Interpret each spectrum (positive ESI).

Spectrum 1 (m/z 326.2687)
ion at 57.071, 9.83 = C4H9+
ion at 71.050, 6.19 = C4H7O+
ion at 74.097, 100.00 = C4H12N+
ion at 81.070, 11.91 = C6H9+
ion at 93.070, 7.98 = C7H9+
ion at 95.086, 10.42 = C7H11+
ion at 105.070, 6.88 = C8H9+
ion at 107.086, 9.77 = C8H11+
ion at 119.086, 8.00 = C9H11+
ion at 121.101, 7.59
ion at 123.081, 7.17 = C8H11O+
ion at 131.086, 7.12
ion at 137.060, 11.58 = C8H9O2+
ion at 143.106, 8.20 = C8H15O2+
ion at 145.101, 10.46
ion at 147.080, 8.51 = C10H11O+
ion at 149.096, 6.45
ion at 157.102, 6.59
ion at 163.075, 7.43 = C10H11O2+
ion at 171.117, 6.64
ion at 173.096, 8.94 = C12H13O+
ion at 183.117, 7.92
ion at 187.112, 7.38
ion at 218.243, 7.50
ion at 227.107, 6.31
ion at 265.157, 7.90
ion at 269.190, 9.98
ion at 283.169, 11.96
-> Ion formula C19H36NO3+; adduct and structure open. Observed at 4.2 min.

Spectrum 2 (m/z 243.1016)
ion at 81.070, 8.61 = C6H9+
ion at 93.070, 6.78 = C7H9+
ion at 95.086, 7.84 = C7H11+
ion at 105.070, 6.45 = C8H9+
ion at 107.086, 8.16 = C8H11+
ion at 109.101, 5.60
ion at 119.086, 6.25 = C9H11+
ion at 131.086, 6.59
ion at 133.101, 6.13
ion at 143.085, 9.80 = C11H11+
ion at 145.101, 7.54
ion at 157.101, 8.12
ion at 159.117, 8.51
ion at 169.101, 11.16 = C13H13+ (C2H2O3 lost)
ion at 171.117, 6.35
ion at 173.132, 6.38
ion at 182.073, 15.48 = C13H10O+•
ion at 183.078, 5.93
ion at 183.116, 5.67
ion at 185.133, 7.38
ion at 196.088, 17.14 = C14H12O+•
ion at 197.096, 10.31 = C14H13O+ (CH2O2 lost)
ion at 197.132, 7.11
ion at 199.111, 5.26
ion at 199.148, 8.16
ion at 218.232, 6.56
ion at 225.091, 100.00 = C15H13O2+ (H2O lost)
ion at 226.094, 17.79
-> Ion formula C15H15O3+; adduct and structure open. Observed at 4.2 min.

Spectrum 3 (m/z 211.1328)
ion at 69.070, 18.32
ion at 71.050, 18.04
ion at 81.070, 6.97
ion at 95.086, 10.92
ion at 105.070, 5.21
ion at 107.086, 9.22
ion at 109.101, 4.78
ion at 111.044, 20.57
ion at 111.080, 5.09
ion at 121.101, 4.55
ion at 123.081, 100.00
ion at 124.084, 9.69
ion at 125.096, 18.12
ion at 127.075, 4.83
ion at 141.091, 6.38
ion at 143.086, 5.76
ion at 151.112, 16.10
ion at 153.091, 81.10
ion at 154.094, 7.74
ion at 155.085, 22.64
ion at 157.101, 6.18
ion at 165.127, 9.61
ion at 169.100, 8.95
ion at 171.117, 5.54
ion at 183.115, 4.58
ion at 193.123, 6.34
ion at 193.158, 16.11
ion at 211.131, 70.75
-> Unknown. Observed at 4.5 min.

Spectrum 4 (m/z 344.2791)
ion at 57.071, 9.38 = C4H9+
ion at 74.097, 100.00 = C4H12N+
ion at 81.070, 6.57 = C6H9+
ion at 95.086, 4.96 = C7H11+
ion at 105.070, 5.88 = C8H9+
ion at 107.086, 7.04 = C8H11+
ion at 109.065, 5.99 = C7H9O+
ion at 119.049, 4.74 = C8H7O+
ion at 119.085, 6.07 = C9H11+
ion at 121.102, 4.52
ion at 123.081, 4.50 = C8H11O+
ion at 131.085, 4.71
ion at 133.101, 5.24
ion at 135.080, 5.53 = C9H11O+
ion at 145.101, 6.02
ion at 147.080, 4.77 = C10H11O+
ion at 157.101, 5.16
ion at 159.080, 5.72 = C11H11O+
ion at 173.096, 5.28 = C12H13O+
ion at 177.089, 6.86
ion at 185.096, 9.17
ion at 197.133, 4.67
ion at 265.158, 4.57
ion at 281.152, 4.54
ion at 283.169, 9.70
ion at 299.162, 6.40
ion at 301.178, 5.65
ion at 329.173, 6.71
-> Ion formula C19H38NO4+; adduct and structure open. This ion alone may not settle the call. Observed at 4.1 min.

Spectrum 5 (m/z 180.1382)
ion at 55.055, 9.45 = C4H7+
ion at 56.943, 6.37
ion at 72.938, 21.41
ion at 81.070, 3.38
ion at 83.086, 16.00 = C6H11+ (C5H7NO lost)
ion at 90.948, 8.07
ion at 93.070, 5.21 = C7H9+ (C4H9NO lost)
ion at 95.086, 4.40 = C7H11+ (C4H7NO lost)
ion at 97.969, 7.11
ion at 98.060, 100.00 = C5H8NO+ (C6H10 lost)
ion at 99.044, 3.09
ion at 99.064, 4.93
ion at 100.113, 7.67 = C6H14N+ (C5H4O lost)
ion at 107.086, 3.92
ion at 111.968, 3.62
ion at 113.964, 52.10
ion at 116.966, 4.93
ion at 121.101, 6.62
ion at 123.081, 5.11 = C8H11O+ (C3H7N lost)
ion at 131.974, 18.73
ion at 139.982, 5.43
ion at 141.959, 9.04
ion at 148.977, 3.40
ion at 157.993, 3.71
ion at 159.969, 13.73
ion at 168.093, 2.98
ion at 174.985, 4.02
ion at 180.138, 71.78 = precursor
-> Ion formula C11H18NO+; adduct and structure open. Observed at 4.4 min.

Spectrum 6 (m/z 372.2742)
ion at 57.071, 10.15 = C4H9+
ion at 69.070, 2.46
ion at 74.097, 100.00 = C4H12N+
ion at 75.100, 3.25
ion at 81.070, 2.87
ion at 83.049, 3.38
ion at 93.070, 3.10
ion at 95.086, 4.27 = C7H11+
ion at 99.044, 2.94
ion at 105.070, 2.85
ion at 107.086, 5.04 = C8H11+
ion at 109.065, 3.56
ion at 109.101, 2.67
ion at 119.086, 3.43
ion at 121.065, 2.80
ion at 121.101, 2.66
ion at 135.080, 3.88
ion at 137.059, 3.05
ion at 145.101, 2.43
ion at 147.080, 3.12
ion at 149.096, 2.91
ion at 151.038, 4.24 = C8H7O3+
ion at 157.101, 3.22
ion at 159.080, 2.42
ion at 161.096, 4.02 = C11H13O+
ion at 173.096, 3.18
ion at 267.138, 2.52
ion at 355.188, 3.02
-> Ion formula C20H38NO5+; adduct and structure open. Observed at 3.9 min.

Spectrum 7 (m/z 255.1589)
ion at 55.055, 31.45 = C4H7+
ion at 57.034, 65.53 = C3H5O+
ion at 67.055, 78.56 = C5H7+
ion at 69.071, 44.17 = C5H9+
ion at 71.050, 19.86 = C4H7O+
ion at 79.055, 59.86 = C6H7+
ion at 81.070, 50.88 = C6H9+
ion at 83.050, 26.61 = C5H7O+
ion at 91.055, 19.54 = C7H7+
ion at 93.070, 100.00 = C7H9+
ion at 95.086, 32.40 = C7H11+
ion at 97.065, 23.69 = C6H9O+
ion at 97.102, 24.05 = C7H13+
ion at 105.070, 18.81 = C8H9+
ion at 107.086, 72.90 = C8H11+
ion at 109.101, 29.81 = C8H13+
ion at 119.086, 26.46 = C9H11+
ion at 121.101, 21.67
ion at 133.101, 16.89
ion at 135.117, 97.75
ion at 143.085, 17.85 = C11H11+
ion at 145.101, 36.23
ion at 155.086, 16.65 = C12H11+
ion at 157.101, 23.43
ion at 171.117, 30.40
ion at 173.132, 17.52
ion at 197.132, 21.72
ion at 211.148, 22.07
-> Ion formula C14H23O4+; adduct and structure open. Observed at 4.5 min.

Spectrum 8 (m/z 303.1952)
ion at 69.071, 47.97 = C5H9+
ion at 81.070, 72.36 = C6H9+
ion at 93.070, 71.14 = C7H9+
ion at 95.050, 38.77
ion at 95.086, 73.93 = C7H11+
ion at 105.070, 51.27 = C8H9+
ion at 107.086, 100.00 = C8H11+
ion at 109.101, 73.83 = C8H13+
ion at 119.086, 61.18 = C9H11+
ion at 121.101, 73.54
ion at 131.086, 41.67
ion at 133.101, 82.32
ion at 135.080, 53.66 = C9H11O+
ion at 145.101, 63.18
ion at 147.117, 47.83
ion at 149.096, 56.35
ion at 157.101, 48.66
ion at 159.080, 45.26 = C11H11O+
ion at 159.117, 65.67
ion at 161.096, 47.07 = C11H13O+
ion at 171.117, 59.77
ion at 173.133, 53.42
ion at 185.133, 38.48 = C14H17+
ion at 210.103, 68.85
ion at 241.158, 46.00 = C17H21O+ (C2H6O2 lost)
ion at 257.190, 41.72 = C18H25O+ (CH2O2 lost)
ion at 285.185, 64.55 = C19H25O2+ (H2O lost)
ion at 303.195, 98.29 = precursor
-> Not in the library, but it fragments like 3,8,12,16-tetramethyl-7,18-dioxatricyclo[13.3.0.06,8]octadeca-2,11,15-trien-17-one (CC1=CCCC2(C)OC2CCC(C)=CC2OC(=O)C(C)=C2CC1) offset by -14.0157 = -CH2. Ion C19H27O3+, neutral C19H26O3. The scaffold is a hypothesis. Observed at 4.5 min.

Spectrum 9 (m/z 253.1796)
ion at 55.055, 10.06 = C4H7+
ion at 67.055, 13.07 = C5H7+
ion at 69.070, 9.42 = C5H9+
ion at 71.050, 12.83 = C4H7O+
ion at 79.055, 11.12 = C6H7+
ion at 81.070, 20.28 = C6H9+
ion at 85.065, 18.49 = C5H9O+
ion at 93.070, 12.39 = C7H9+
ion at 95.050, 100.00 = C6H7O+
ion at 95.086, 17.72 = C7H11+
ion at 96.053, 7.56
ion at 97.065, 13.46 = C6H9O+
ion at 97.102, 9.99 = C7H13+
ion at 99.044, 16.91 = C5H7O2+
ion at 105.070, 10.68 = C8H9+
ion at 107.050, 7.28 = C7H7O+
ion at 107.086, 22.84 = C8H11+
ion at 109.065, 7.37 = C7H9O+
ion at 119.086, 9.77 = C9H11+
ion at 121.102, 13.95
ion at 125.096, 16.19 = C8H13O+
ion at 133.101, 9.42
ion at 143.107, 45.56 = C8H15O2+
ion at 157.101, 8.26
ion at 159.117, 13.46
ion at 177.127, 9.74 = C12H17O+ (C3H8O2 lost)
ion at 197.097, 13.57
ion at 235.169, 8.00 = C15H23O2+ (H2O lost)
-> Ion C15H25O3+, likely [M+H]+ of C15H24O3; structure open. Observed at 4.2 min.

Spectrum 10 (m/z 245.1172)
ion at 81.071, 2.77
ion at 105.070, 3.43
ion at 107.086, 2.82
ion at 131.085, 3.54
ion at 142.078, 3.09
ion at 143.085, 13.88 = C11H11+
ion at 145.101, 2.77
ion at 147.081, 2.66
ion at 155.086, 3.31
ion at 157.101, 6.54
ion at 159.117, 3.28
ion at 169.065, 2.80
ion at 169.101, 2.45
ion at 170.072, 3.34
ion at 171.081, 4.40 = C12H11O+ (C3H6O2 lost)
ion at 171.117, 3.85
ion at 181.101, 2.50
ion at 184.056, 3.97
ion at 184.088, 9.73
ion at 185.095, 4.67
ion at 187.148, 2.93
ion at 198.104, 25.95 = C14H14O+•
ion at 199.110, 8.61
ion at 199.147, 3.53
ion at 201.128, 2.95
ion at 227.106, 100.00 = C15H15O2+ (H2O lost)
ion at 228.110, 18.68
ion at 245.117, 10.70 = precursor
-> Ion formula C15H17O3+; adduct and structure open. Observed at 4.1 min.

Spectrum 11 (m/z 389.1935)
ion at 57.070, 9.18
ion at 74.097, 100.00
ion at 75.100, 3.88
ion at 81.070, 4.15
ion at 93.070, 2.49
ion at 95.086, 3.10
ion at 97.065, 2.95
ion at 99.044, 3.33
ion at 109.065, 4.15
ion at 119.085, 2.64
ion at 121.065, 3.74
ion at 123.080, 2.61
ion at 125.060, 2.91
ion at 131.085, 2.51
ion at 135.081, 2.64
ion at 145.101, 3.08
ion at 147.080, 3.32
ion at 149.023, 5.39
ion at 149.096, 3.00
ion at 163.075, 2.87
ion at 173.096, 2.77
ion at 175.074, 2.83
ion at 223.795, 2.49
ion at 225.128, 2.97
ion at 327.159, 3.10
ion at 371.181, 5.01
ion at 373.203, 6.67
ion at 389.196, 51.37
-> Not annotated. Observed at 3.8 min.

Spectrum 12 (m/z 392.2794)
ion at 57.071, 8.76 = C4H9+
ion at 74.097, 100.00 = C4H12N+
ion at 75.100, 3.21
ion at 93.070, 3.63
ion at 95.086, 3.37
ion at 97.065, 2.37
ion at 99.044, 2.68
ion at 107.086, 4.18 = C8H11+
ion at 109.065, 3.57
ion at 109.101, 2.46
ion at 119.086, 2.65
ion at 121.101, 2.57
ion at 123.080, 2.43
ion at 131.085, 2.10
ion at 133.101, 2.19
ion at 135.080, 2.39
ion at 137.059, 5.42 = C8H9O2+
ion at 147.081, 2.09
ion at 149.096, 2.09
ion at 151.075, 2.15
ion at 161.096, 2.79
ion at 163.075, 2.09
ion at 173.096, 2.06
ion at 177.091, 2.05
ion at 195.099, 3.03
ion at 279.157, 7.15
ion at 374.202, 2.36
ion at 375.220, 4.63
-> Ion formula C23H38NO4+; adduct and structure open. Observed at 4.3 min.

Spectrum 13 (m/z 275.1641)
ion at 69.070, 16.21 = C5H9+
ion at 81.071, 29.76 = C6H9+
ion at 93.070, 22.52 = C7H9+
ion at 95.086, 27.51 = C7H11+
ion at 105.071, 21.39 = C8H9+
ion at 107.049, 100.00 = C7H7O+
ion at 107.086, 26.98 = C8H11+
ion at 109.065, 16.17
ion at 109.101, 23.07 = C8H13+
ion at 119.086, 27.37 = C9H11+
ion at 121.065, 19.42 = C8H9O+
ion at 121.101, 21.12
ion at 131.086, 17.55
ion at 133.102, 24.74
ion at 135.080, 24.37 = C9H11O+
ion at 143.085, 17.02 = C11H11+
ion at 145.101, 21.34
ion at 147.080, 29.39 = C10H11O+
ion at 147.117, 17.27
ion at 157.101, 16.69
ion at 159.117, 25.59
ion at 161.096, 16.61 = C11H13O+
ion at 171.117, 19.76
ion at 173.096, 23.41 = C12H13O+
ion at 173.132, 17.19
ion at 211.147, 17.75
ion at 229.158, 24.02 = C16H21O+ (CH2O2 lost)
ion at 275.163, 82.81 = precursor
-> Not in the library, but it fragments like 7-ethenyl-1,4a,7-trimethyl-6-oxo-2,3,4,8,8a,9,10,10a-octahydrophenanthrene-1-carboxylic acid (C=CC1(C)CC2CCC3C(C)(C(=O)O)CCCC3(C)C2=CC1=O) offset by -42.0470 = -C3H6. Likely C17H22O3, observed as [M+H]+. The formula is firmer than the structure. Observed at 4.1 min.

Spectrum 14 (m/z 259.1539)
ion at 55.055, 28.86 = C4H7+
ion at 57.034, 35.55 = C3H5O+
ion at 69.070, 68.80 = C5H9+
ion at 81.070, 77.69 = C6H9+
ion at 85.065, 33.81 = C5H9O+
ion at 93.070, 56.30 = C7H9+
ion at 95.086, 73.14 = C7H11+
ion at 97.065, 31.32 = C6H9O+
ion at 97.102, 38.62 = C7H13+
ion at 105.070, 35.25 = C8H9+
ion at 107.086, 46.24 = C8H11+
ion at 119.086, 56.49 = C9H11+
ion at 121.101, 100.00
ion at 123.081, 26.88 = C8H11O+
ion at 131.086, 31.45
ion at 133.101, 32.93
ion at 139.112, 82.52 = C9H15O+
ion at 145.101, 46.83
ion at 157.101, 43.46
ion at 159.117, 44.80
ion at 171.117, 37.79
ion at 173.132, 38.55
ion at 185.133, 34.28
ion at 199.148, 27.12
ion at 201.163, 42.46
ion at 203.126, 48.58
ion at 215.145, 37.84
ion at 241.194, 28.42
-> Ion formula C13H23O5+; adduct and structure open. Observed at 4.0 min.

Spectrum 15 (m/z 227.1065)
ion at 69.070, 6.28 = C5H9+
ion at 81.070, 8.21 = C6H9+
ion at 95.086, 6.59 = C7H11+
ion at 98.060, 6.16
ion at 105.070, 6.91 = C8H9+
ion at 107.086, 6.57 = C8H11+
ion at 109.101, 12.72
ion at 133.101, 9.17
ion at 142.077, 7.53 = C11H10+•
ion at 143.086, 27.51 = C11H11+ (C4H4O2 lost)
ion at 145.101, 7.60
ion at 147.080, 8.17 = C10H11O+ (C5H4O lost)
ion at 151.112, 5.94
ion at 155.085, 9.39 = C12H11+ (C3H4O2 lost)
ion at 157.101, 12.27
ion at 168.138, 16.21
ion at 169.101, 7.88 = C13H13+ (C2H2O2 lost)
ion at 171.080, 11.13 = C12H11O+ (C3H4O lost)
ion at 171.116, 12.32
ion at 181.101, 6.43 = C14H13+ (CH2O2 lost)
ion at 183.080, 6.93 = C13H11O+ (C2H4O lost)
ion at 183.116, 7.62 = C14H15+ (CO2 lost)
ion at 184.088, 17.82 = C13H12O+•
ion at 185.095, 9.36
ion at 185.133, 5.86
ion at 198.104, 36.91 = C14H14O+•
ion at 199.110, 13.92
ion at 227.107, 100.00 = precursor
-> Ion formula C15H15O2+; adduct and structure open. Observed at 4.1 min.

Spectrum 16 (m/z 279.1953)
ion at 69.070, 40.60 = C5H9+
ion at 81.070, 70.51 = C6H9+
ion at 93.070, 46.51 = C7H9+
ion at 95.086, 80.62 = C7H11+
ion at 97.065, 41.75 = C6H9O+
ion at 105.070, 36.33 = C8H9+
ion at 107.049, 52.34 = C7H7O+
ion at 107.086, 34.35 = C8H11+
ion at 109.065, 38.57 = C7H9O+
ion at 109.101, 68.65 = C8H13+
ion at 119.086, 35.33 = C9H11+
ion at 121.101, 39.87
ion at 123.080, 55.27 = C8H11O+
ion at 123.117, 45.78
ion at 133.101, 44.19
ion at 145.101, 27.83
ion at 147.117, 27.56
ion at 149.096, 32.08
ion at 151.112, 100.00 = C10H15O+
ion at 159.080, 28.81
ion at 159.117, 31.57
ion at 161.096, 30.03 = C11H13O+
ion at 173.133, 33.35
ion at 213.164, 32.18 = C16H21+ (CH6O3 lost)
ion at 231.174, 42.58 = C16H23O+ (CH4O2 lost)
ion at 243.174, 56.88 = C17H23O+ (2 H2O lost)
ion at 261.185, 68.07 = C17H25O2+ (H2O lost)
ion at 279.196, 42.77 = precursor
-> Ion formula C17H27O3+; adduct and structure open. Observed at 4.6 min.

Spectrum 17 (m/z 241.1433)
ion at 55.055, 12.78 = C4H7+
ion at 57.034, 100.00 = C3H5O+
ion at 67.055, 25.27 = C5H7+
ion at 69.070, 10.72 = C5H9+
ion at 71.013, 8.34 = C3H3O2+
ion at 71.050, 9.42 = C4H7O+
ion at 79.055, 49.71 = C6H7+
ion at 81.070, 32.28 = C6H9+
ion at 83.050, 13.38 = C5H7O+
ion at 83.086, 36.28 = C6H11+
ion at 91.055, 9.86 = C7H7+
ion at 93.070, 67.53 = C7H9+
ion at 95.086, 21.09 = C7H11+
ion at 105.071, 9.70 = C8H9+
ion at 107.086, 16.44 = C8H11+
ion at 121.101, 61.47
ion at 122.105, 8.17
ion at 123.117, 27.88
ion at 131.086, 15.53
ion at 133.101, 12.05
ion at 139.112, 14.39 = C9H15O+
ion at 143.085, 7.74 = C11H11+ (C2H10O4 lost)
ion at 149.096, 9.67
ion at 167.106, 7.69 = C10H15O2+ (C3H6O2 lost)
ion at 169.101, 7.04 = C13H13+ (H8O4 lost)
ion at 183.116, 7.01
ion at 187.132, 6.84 = C10H19O3+ (C3H2O lost)
ion at 197.132, 10.55
-> Ion formula C13H21O4+; adduct and structure open. Observed at 3.8 min.

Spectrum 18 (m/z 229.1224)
ion at 69.034, 19.60 = C4H5O+
ion at 81.071, 20.06 = C6H9+
ion at 95.086, 20.57 = C7H11+
ion at 105.070, 19.42 = C8H9+
ion at 107.049, 43.77 = C7H7O+
ion at 107.086, 19.98 = C8H11+
ion at 119.086, 16.58 = C9H11+
ion at 121.028, 28.96 = C7H5O2+
ion at 121.065, 21.25 = C8H9O+
ion at 131.086, 23.95
ion at 143.086, 23.30 = C11H11+ (C4H6O2 lost)
ion at 145.101, 24.22
ion at 147.080, 22.85 = C10H11O+ (C5H6O lost)
ion at 157.101, 34.47
ion at 159.080, 52.00 = C11H11O+ (C4H6O lost)
ion at 159.116, 20.50
ion at 171.080, 20.23 = C12H11O+ (C3H6O lost)
ion at 171.117, 36.72
ion at 173.096, 27.34 = C12H13O+ (C3H4O lost)
ion at 183.116, 30.54 = C14H15+ (CH2O2 lost)
ion at 185.096, 23.97 = C13H13O+ (C2H4O lost)
ion at 185.133, 24.93 = C14H17+ (CO2 lost)
ion at 187.112, 29.86 = C13H15O+ (C2H2O lost)
ion at 199.111, 20.36 = C14H15O+ (CH2O lost)
ion at 201.128, 27.86 = C14H17O+ (CO lost)
ion at 211.112, 26.17 = C15H15O+ (H2O lost)
ion at 214.049, 25.10
ion at 229.122, 100.00 = precursor
-> Ion formula C15H17O2+; adduct and structure open. Observed at 3.8 min.

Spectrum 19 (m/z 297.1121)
ion at 67.055, 8.11 = C5H7+
ion at 69.070, 6.50 = C5H9+
ion at 79.055, 6.90 = C6H7+
ion at 81.070, 11.78 = C6H9+
ion at 93.070, 9.01 = C7H9+
ion at 95.050, 6.00 = C6H7O+
ion at 95.086, 11.56 = C7H11+
ion at 107.086, 7.59 = C8H11+
ion at 109.101, 7.61
ion at 119.086, 9.20 = C9H11+
ion at 121.101, 9.09
ion at 131.086, 13.22
ion at 145.101, 38.60
ion at 157.101, 6.02
ion at 159.116, 5.97
ion at 169.101, 6.55 = C13H13+
ion at 171.117, 7.01
ion at 183.116, 7.78 = C14H15+
ion at 195.117, 6.53 = C15H15+
ion at 197.132, 8.09 = C15H17+ (C3O4 lost)
ion at 209.132, 6.37 = C16H17+ (C2O4 lost)
ion at 211.149, 6.54
ion at 251.179, 7.80
ion at 253.158, 6.88
ion at 253.195, 9.63
ion at 282.088, 63.23 = C17H14O4+•
ion at 283.091, 12.68
ion at 297.112, 100.00 = precursor
-> Ion formula C18H17O4+; adduct and structure open. Observed at 4.7 min.

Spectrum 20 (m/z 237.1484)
ion at 69.070, 4.53 = C5H9+
ion at 81.070, 5.87 = C6H9+
ion at 89.060, 3.90
ion at 93.070, 7.10 = C7H9+
ion at 95.086, 11.36 = C7H11+
ion at 105.070, 5.82 = C8H9+
ion at 107.086, 7.11 = C8H11+
ion at 109.065, 4.05 = C7H9O+
ion at 109.101, 4.40 = C8H13+
ion at 111.045, 5.21 = C6H7O2+
ion at 119.086, 5.58 = C9H11+
ion at 121.065, 10.58 = C8H9O+
ion at 121.101, 6.87
ion at 133.101, 4.12
ion at 135.080, 10.11 = C9H11O+
ion at 159.117, 7.51
ion at 161.133, 5.47 = C12H17+ (C2H4O3 lost)
ion at 163.076, 8.95 = C10H11O2+ (C4H10O lost)
ion at 169.101, 3.90
ion at 177.091, 3.41
ion at 183.116, 5.26 = C14H15+ (3 H2O lost)
ion at 195.116, 4.31
ion at 197.132, 4.37
ion at 201.127, 5.93 = C14H17O+ (2 H2O lost)
ion at 219.138, 100.00 = C14H19O2+ (H2O lost)
ion at 219.993, 4.71
ion at 220.141, 16.21
ion at 237.147, 29.25 = precursor
-> Ion C14H21O3+, likely [M+H]+ of C14H20O3; structure open. Observed at 4.6 min.

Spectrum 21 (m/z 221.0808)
ion at 55.055, 1.33 = C4H7+
ion at 69.070, 1.33 = C5H9+
ion at 81.070, 2.34 = C6H9+
ion at 93.070, 1.97 = C7H9+
ion at 95.086, 2.59
ion at 105.070, 3.47 = C8H9+
ion at 107.086, 2.65 = C8H11+
ion at 109.065, 1.40 = C7H9O+
ion at 109.101, 1.35
ion at 119.086, 3.78 = C9H11+
ion at 121.101, 1.76
ion at 123.081, 1.86 = C8H11O+ (C4H2O3 lost)
ion at 133.101, 2.45
ion at 145.101, 1.60
ion at 147.117, 1.95
ion at 155.974, 2.02
ion at 159.117, 1.30
ion at 161.132, 3.56
ion at 175.111, 1.44
ion at 175.148, 3.90
ion at 177.054, 4.82 = C10H9O3+ (C2H4O lost)
ion at 177.127, 1.55
ion at 181.101, 2.24
ion at 191.034, 1.65 = C10H7O4+ (C2H6 lost)
ion at 205.050, 8.45 = C11H9O4+ (CH4 lost)
ion at 206.057, 11.49 = C11H10O4+•
ion at 218.951, 2.50
ion at 221.081, 100.00 = precursor
-> Ion C12H13O4+, likely [M+H]+ of C12H12O4; structure open. Observed at 3.8 min.
Structure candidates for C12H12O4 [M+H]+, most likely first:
  6,7-dimethoxy-3-methylchromen-4-one, COc1cc2occ(C)c(=O)c2cc1OC (18%)
  6,7-Dimethoxy-4-methylcoumarin, COc1cc2oc(=O)cc(C)c2cc1OC (11%)
  5,7-dimethoxy-6-methylchromen-2-one, COc1cc2oc(=O)ccc2c(OC)c1C (5%)
  not listed (66%)

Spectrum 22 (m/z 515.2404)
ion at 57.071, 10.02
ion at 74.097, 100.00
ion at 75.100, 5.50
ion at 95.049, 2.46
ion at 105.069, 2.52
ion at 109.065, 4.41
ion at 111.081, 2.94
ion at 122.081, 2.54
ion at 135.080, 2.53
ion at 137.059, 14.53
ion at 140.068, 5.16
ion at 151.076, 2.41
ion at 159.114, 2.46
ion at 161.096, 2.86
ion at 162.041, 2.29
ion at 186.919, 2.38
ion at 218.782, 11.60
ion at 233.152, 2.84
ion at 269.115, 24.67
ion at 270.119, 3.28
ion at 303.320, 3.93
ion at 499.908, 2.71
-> No annotation. Observed at 3.8 min.

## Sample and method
Source given for the study: environmental samples
MS platform: Q Exactive HF
Preparation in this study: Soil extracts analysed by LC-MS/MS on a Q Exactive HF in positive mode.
Study design: Non-targeted LC-MS/MS profiling of the soil metabolome from a forest, sampled. The runs are soil samples with blanks and pooled QC; no treatment groups are defined.
Run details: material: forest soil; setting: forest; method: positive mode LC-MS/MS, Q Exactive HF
Project: Tuebingen Forest Soil Meta-Metabolome
Accession: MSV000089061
